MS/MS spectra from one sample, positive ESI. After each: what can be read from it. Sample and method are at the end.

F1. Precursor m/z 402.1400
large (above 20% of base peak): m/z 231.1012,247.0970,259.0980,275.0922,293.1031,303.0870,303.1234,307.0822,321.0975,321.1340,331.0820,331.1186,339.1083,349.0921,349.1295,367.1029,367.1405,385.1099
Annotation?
Likely formula C17H20O10 ([M+NH4]+, ion C17H24NO10+). It comes off at 2.5 min.
Peak assignments: m/z 367.1029 C17H19O9+ (loss of H2O + NH3) | m/z 349.0921 C17H17O8+ (loss of 2 H2O + NH3) | m/z 339.1083 C16H19O8+ (loss of CH5NO2) | m/z 331.0820 C17H15O7+ (loss of H9NO3) | m/z 321.0975 C16H17O7+ (loss of CH7NO3) | m/z 307.0822 C15H15O7+ (loss of C2H9NO3) | m/z 303.0870 C16H15O6+ (loss of CH9NO4) | m/z 293.1031 C15H17O6+ (loss of C2H7NO4) | m/z 275.0922 C15H15O5+ (loss of C2H9NO5) | m/z 259.0980 C15H15O4+ (loss of C2H9NO6) | m/z 247.0970 C14H15O4+ (loss of C3H9NO6)

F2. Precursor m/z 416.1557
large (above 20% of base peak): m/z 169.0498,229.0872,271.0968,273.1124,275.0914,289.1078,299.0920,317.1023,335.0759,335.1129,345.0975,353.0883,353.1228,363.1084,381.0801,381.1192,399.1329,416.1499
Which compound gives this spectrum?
Likely formula C18H22O10 ([M+NH4]+, ion C18H26NO10+). It comes off at 2.5 min.
Peak assignments: m/z 381.1192 C18H21O9+ (loss of H2O + NH3) | m/z 363.1084 C18H19O8+ (loss of 2 H2O + NH3) | m/z 353.0883 C16H17O9+ (loss of C2H9NO) | m/z 345.0975 C18H17O7+ (loss of H9NO3) | m/z 335.1129 C17H19O7+ (loss of CH7NO3) | m/z 317.1023 C17H17O6+ (loss of CH9NO4) | m/z 299.0920 C17H15O5+ (loss of CH11NO5) | m/z 289.1078 C16H17O5+ (loss of C2H9NO5) | m/z 273.1124 C16H17O4+ (loss of C2H9NO6) | m/z 271.0968 C16H15O4+ (loss of C2H11NO6) | m/z 169.0498 C8H9O4+

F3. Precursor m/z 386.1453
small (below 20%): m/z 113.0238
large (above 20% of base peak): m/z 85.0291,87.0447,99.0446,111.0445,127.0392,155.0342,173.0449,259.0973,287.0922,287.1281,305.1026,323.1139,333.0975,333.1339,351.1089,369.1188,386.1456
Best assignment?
Composition C17H24NO9+; not identified further. It comes off at 2.5 min.
Peak assignments: m/z 386.1456 C17H24NO9+ (precursor) | m/z 369.1188 C17H21O9+ (loss of NH3) | m/z 351.1089 C17H19O8+ (loss of H2O + NH3) | m/z 333.0975 C17H17O7+ (loss of 2 H2O + NH3) | m/z 323.1139 C16H19O7+ (loss of CH5NO2) | m/z 305.1026 C16H17O6+ (loss of CH7NO3) | m/z 287.0922 C16H15O5+ (loss of CH9NO4) | m/z 259.0973 C15H15O4+ (loss of C2H9NO5) | m/z 173.0449 C7H9O5+ | m/z 155.0342 C7H7O4+ | m/z 127.0392 C6H7O3+ | m/z 113.0238 C5H5O3+ | m/z 111.0445 C6H7O2+ | m/z 99.0446 C5H7O2+ | m/z 87.0447 C4H7O2+ | m/z 85.0291 C4H5O2+

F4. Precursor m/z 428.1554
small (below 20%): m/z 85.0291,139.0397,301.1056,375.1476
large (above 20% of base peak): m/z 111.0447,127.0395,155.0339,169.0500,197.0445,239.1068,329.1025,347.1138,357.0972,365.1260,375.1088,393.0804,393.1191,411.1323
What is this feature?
Likely formula C19H22O10 ([M+NH4]+, ion C19H26NO10+). It comes off at 2.6 min.
Peak assignments: m/z 393.1191 C19H21O9+ (loss of H2O + NH3) | m/z 375.1088 C19H19O8+ (loss of 2 H2O + NH3) | m/z 357.0972 C19H17O7+ (loss of H9NO3) | m/z 347.1138 C18H19O7+ (loss of CH7NO3) | m/z 329.1025 C18H17O6+ (loss of CH9NO4) | m/z 239.1068 C16H15O2+ (loss of C3H11NO8) | m/z 197.0445 C9H9O5+ | m/z 169.0500 C8H9O4+ | m/z 155.0339 C7H7O4+ | m/z 139.0397 C7H7O3+ | m/z 127.0395 C6H7O3+ | m/z 111.0447 C6H7O2+ | m/z 85.0291 C4H5O2+

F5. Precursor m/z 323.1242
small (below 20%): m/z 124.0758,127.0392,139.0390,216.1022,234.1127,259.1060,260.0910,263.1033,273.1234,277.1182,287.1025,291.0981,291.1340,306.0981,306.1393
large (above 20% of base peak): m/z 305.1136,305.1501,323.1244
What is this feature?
Composition C15H19N2O6+; not identified further. It comes off at 2.6 min.
Peak assignments: m/z 323.1244 C15H19N2O6+ (precursor) | m/z 306.0981 C15H16NO6+ (loss of NH3) | m/z 305.1136 C15H17N2O5+ (loss of H2O) | m/z 291.0981 C14H15N2O5+ (loss of CH4O) | m/z 263.1033 C13H15N2O4+ (loss of C2H4O2) | m/z 259.1060 C11H17NO6+• | m/z 234.1127 C13H16NO3+ (loss of C2H3NO3) | m/z 216.1022 C13H14NO2+ (loss of C2H5NO4) | m/z 139.0390 C7H7O3+ (loss of C8H12N2O3) | m/z 127.0392 C6H7O3+ (loss of C9H12N2O3) | m/z 124.0758 C7H10NO+ (loss of C8H9NO5)

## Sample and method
Source given for the study: environmental samples
Instrument: Q Exactive
Preparation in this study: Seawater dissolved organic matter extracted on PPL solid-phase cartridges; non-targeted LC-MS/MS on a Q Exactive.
Extract: PPL solid-phase extraction
Setting: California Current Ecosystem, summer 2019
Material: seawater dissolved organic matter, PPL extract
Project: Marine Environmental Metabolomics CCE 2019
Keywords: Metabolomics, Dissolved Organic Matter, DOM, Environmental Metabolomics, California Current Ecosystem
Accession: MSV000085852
